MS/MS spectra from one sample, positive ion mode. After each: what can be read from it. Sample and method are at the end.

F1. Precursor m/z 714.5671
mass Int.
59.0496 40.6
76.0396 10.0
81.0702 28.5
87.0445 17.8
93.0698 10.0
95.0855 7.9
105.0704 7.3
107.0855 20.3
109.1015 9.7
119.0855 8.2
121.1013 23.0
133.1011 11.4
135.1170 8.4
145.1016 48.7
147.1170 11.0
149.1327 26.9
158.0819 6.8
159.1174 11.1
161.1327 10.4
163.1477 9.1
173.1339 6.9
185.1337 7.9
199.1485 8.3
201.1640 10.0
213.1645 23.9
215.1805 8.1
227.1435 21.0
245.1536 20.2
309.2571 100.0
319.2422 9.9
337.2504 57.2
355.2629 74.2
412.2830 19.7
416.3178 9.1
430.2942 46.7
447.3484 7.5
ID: Likely formula C44H75NO6 ([M+H]+, ion C44H76NO6+). Likely class: Steroids and steroid derivatives. tR 7.5 min.
Chance of each structure for C44H75NO6 [M+H]+: CCCCCCCCCCCCCCCCCC(=O)OC1CCC2(C)C(CCC3C2CC(=O)C2(C)C(C(C)CCC(=O)NCC(=O)O)CCC32)C1 (in silico): 15% | not listed: 85%

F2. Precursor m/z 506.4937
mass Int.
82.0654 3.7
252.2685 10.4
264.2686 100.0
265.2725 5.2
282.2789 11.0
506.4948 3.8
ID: ceramide; Cer 18:1;O2/15:0; C33H65NO3; [M+H-H2O]+. Double-bond positions are not determined. tR 7.5 min.

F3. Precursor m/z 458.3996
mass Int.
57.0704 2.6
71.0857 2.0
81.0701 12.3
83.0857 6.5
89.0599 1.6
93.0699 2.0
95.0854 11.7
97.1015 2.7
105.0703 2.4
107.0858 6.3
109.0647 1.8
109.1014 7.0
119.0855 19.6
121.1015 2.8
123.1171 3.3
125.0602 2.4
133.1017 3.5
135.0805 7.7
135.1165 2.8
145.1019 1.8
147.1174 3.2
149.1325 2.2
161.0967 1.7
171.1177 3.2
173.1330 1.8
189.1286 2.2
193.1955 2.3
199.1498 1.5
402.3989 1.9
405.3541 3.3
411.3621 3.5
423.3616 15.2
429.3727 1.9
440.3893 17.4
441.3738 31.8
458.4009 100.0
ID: Main product ions: 441.3738 C30H49O2+, 440.3893 C30H50NO+, 423.3616 C30H47O+, 119.0855 C9H11+. The ion is C30H52NO2+. tR 7.0 min.

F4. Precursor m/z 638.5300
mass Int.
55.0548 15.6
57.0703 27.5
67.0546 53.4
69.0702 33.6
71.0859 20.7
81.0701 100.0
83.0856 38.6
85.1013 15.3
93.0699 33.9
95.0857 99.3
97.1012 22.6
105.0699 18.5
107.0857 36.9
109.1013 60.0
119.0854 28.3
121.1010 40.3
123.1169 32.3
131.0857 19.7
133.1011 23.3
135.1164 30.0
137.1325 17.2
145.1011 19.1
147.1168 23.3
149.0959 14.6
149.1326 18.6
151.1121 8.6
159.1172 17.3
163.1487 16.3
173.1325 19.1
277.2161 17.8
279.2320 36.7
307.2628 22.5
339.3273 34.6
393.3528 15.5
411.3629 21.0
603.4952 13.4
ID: Likely formula C38H68O6 ([M+NH4]+, ion C38H72NO6+). tR 6.3 min.

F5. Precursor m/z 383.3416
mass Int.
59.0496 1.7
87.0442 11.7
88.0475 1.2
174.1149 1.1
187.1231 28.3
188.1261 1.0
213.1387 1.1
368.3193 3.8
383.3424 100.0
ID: The ion is C26H43N2+. tR 7.4 min.

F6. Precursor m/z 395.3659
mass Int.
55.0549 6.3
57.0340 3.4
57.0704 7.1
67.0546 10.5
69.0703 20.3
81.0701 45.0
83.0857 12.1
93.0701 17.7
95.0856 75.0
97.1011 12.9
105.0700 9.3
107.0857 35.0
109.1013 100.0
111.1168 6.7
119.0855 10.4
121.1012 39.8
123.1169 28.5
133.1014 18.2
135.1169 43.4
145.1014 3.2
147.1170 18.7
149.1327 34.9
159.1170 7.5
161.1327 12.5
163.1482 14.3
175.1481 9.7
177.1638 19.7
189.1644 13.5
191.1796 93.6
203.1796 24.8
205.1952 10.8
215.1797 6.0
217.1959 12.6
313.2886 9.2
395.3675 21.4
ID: The ion is C29H47+. Likely class: Steroids and steroid derivatives. tR 7.1 min.

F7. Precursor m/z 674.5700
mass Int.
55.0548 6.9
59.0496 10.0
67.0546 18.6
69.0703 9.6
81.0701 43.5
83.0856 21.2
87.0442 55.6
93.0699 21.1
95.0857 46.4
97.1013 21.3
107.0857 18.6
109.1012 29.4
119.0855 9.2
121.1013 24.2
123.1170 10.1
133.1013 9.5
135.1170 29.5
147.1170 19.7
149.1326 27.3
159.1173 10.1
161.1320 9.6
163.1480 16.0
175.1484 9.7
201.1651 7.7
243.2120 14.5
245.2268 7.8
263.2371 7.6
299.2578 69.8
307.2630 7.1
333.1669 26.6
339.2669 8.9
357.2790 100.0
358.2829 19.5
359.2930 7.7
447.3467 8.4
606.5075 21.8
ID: The ion is C42H76NO5+. Likely class: Steroids and steroid derivatives. tR 7.5 min.

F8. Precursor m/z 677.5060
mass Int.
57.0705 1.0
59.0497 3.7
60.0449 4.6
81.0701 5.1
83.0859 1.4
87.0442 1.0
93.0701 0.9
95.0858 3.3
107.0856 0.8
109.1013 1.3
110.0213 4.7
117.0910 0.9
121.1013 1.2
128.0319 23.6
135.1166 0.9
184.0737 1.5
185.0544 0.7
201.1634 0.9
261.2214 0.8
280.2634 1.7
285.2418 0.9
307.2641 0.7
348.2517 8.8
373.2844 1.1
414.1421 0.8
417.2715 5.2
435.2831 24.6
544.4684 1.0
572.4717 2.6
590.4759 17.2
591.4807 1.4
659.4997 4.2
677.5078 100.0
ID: Likely formula C37H70N2O7 ([M+Na]+, ion C37H70N2NaO7+). Likely class: Carboxylic acids and derivatives. tR 6.9 min.
Chance of each structure for C37H70N2O7 [M+Na]+: CC(C)CCCCCCCCCCCC(=O)OC(CCCCCCCCCCCC(C)C)CC(=O)NCC(=O)NC(CO)C(=O)O: 44% | NAGlySer 15:0/17:0, CCCCCCCCCCCCCCC(=O)OC(CCCCCCCC)CCCCCCCC(=O)NCC(=O)NC(CO)C(=O)O: 16% | CCCC(C)CCCCCCCCCC(CC(=O)NCC(=O)NC(CO)C(=O)O)OC(=O)CCCCCCCCCCCC(C)C: 5% | not listed: 35%

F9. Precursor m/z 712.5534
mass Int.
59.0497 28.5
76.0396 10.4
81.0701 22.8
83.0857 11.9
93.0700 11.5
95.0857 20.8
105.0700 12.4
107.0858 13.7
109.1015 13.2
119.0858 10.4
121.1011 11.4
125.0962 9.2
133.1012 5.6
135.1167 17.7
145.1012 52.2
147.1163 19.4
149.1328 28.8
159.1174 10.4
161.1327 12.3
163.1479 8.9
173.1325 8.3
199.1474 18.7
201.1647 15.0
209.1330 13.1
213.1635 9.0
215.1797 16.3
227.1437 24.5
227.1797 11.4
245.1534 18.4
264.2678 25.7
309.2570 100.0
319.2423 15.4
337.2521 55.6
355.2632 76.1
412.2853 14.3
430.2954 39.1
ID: Peaks explained: 355.2632 C24H35O2+, 337.2521 C24H33O+, 309.2570 C23H33+, 145.1012 C11H13+. Likely formula C44H73NO6 ([M+H]+, ion C44H74NO6+). Likely class: Steroids and steroid derivatives. tR 6.9 min.
Chance of each structure for C44H73NO6 [M+H]+: CCCCCCCCC=CCCCCCCCC(=O)OC1CCC2(C)C(CCC3C2CC(=O)C2(C)C(C(C)CCC(=O)NCC(=O)O)CCC32)C1 (in silico): 19% | not listed: 81%

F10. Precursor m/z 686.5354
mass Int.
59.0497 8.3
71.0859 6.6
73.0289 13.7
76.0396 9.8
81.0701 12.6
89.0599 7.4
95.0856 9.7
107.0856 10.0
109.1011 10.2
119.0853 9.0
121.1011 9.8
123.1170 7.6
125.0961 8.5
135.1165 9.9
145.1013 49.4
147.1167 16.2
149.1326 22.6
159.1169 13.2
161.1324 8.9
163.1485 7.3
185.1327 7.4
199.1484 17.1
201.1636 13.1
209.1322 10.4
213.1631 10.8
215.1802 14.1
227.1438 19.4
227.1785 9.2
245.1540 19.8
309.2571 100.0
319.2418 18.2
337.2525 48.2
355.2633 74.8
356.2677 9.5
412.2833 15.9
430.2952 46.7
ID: Likely formula C42H71NO6 ([M+H]+, ion C42H72NO6+). Likely class: Steroids and steroid derivatives. tR 6.8 min.
Chance of each structure for C42H71NO6 [M+H]+: CCCCCCCCCCCCCCCC(=O)OC1CCC2(C)C(CCC3C2CC(=O)C2(C)C(C(C)CCC(=O)NCC(=O)O)CCC32)C1 (in silico): 17% | not listed: 83%

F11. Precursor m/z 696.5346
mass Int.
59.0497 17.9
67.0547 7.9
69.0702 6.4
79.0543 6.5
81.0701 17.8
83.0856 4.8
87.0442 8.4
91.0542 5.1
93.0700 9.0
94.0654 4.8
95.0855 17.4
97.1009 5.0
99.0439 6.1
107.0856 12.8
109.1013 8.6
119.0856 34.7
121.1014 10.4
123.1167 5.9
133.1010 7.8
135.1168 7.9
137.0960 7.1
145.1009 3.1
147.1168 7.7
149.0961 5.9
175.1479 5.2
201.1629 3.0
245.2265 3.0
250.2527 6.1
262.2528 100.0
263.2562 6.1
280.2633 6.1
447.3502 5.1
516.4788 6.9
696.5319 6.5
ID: The ion is C40H74NO8+. Likely class: Sphingolipids. tR 6.3 min.

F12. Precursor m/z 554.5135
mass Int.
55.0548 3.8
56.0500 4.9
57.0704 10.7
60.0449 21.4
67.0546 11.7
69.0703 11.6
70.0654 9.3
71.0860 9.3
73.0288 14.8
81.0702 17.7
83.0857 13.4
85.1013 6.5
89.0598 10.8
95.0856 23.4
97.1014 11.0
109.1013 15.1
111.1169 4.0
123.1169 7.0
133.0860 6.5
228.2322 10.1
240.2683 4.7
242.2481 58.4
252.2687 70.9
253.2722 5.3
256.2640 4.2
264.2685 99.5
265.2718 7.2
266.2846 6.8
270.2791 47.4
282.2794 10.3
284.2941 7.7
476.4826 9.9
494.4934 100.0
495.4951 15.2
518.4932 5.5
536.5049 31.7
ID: Likely formula C34H67NO4 ([M+H]+, ion C34H68NO4+). tR 7.4 min.

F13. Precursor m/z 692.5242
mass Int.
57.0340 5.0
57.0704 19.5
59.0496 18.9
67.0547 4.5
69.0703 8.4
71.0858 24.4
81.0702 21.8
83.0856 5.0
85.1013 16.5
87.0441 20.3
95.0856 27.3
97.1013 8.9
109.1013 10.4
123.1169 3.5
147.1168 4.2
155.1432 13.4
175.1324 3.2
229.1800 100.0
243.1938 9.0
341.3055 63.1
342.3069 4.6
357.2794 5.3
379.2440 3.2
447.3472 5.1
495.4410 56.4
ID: The ion is C42H71NNaO5+. This ion alone may not settle the call. tR 6.7 min.

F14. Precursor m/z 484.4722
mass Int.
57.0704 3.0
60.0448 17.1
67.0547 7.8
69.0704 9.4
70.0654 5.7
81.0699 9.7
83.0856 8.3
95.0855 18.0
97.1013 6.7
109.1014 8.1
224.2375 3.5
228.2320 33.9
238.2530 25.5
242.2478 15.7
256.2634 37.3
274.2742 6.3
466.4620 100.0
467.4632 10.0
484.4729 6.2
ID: Likely formula C30H61NO3 ([M+H]+, ion C30H62NO3+). Likely class: Sphingolipids. tR 6.5 min.

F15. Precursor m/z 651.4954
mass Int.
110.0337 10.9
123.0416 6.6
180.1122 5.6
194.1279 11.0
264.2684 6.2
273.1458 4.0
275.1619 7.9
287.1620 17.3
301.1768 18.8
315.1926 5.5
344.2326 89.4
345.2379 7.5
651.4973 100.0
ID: No confident match or formula. tR 7.1 min.

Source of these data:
Sample origin: Homo sapiens
Instrument: Q Exactive
Clinical group: healthy
Extract: ethanol-water (9:1)
Method: C18 positive ESI, Q Exactive
Material: feces
Data set: Amerindians UrbanizationGradient
Tags: feces, urine, skin, urban
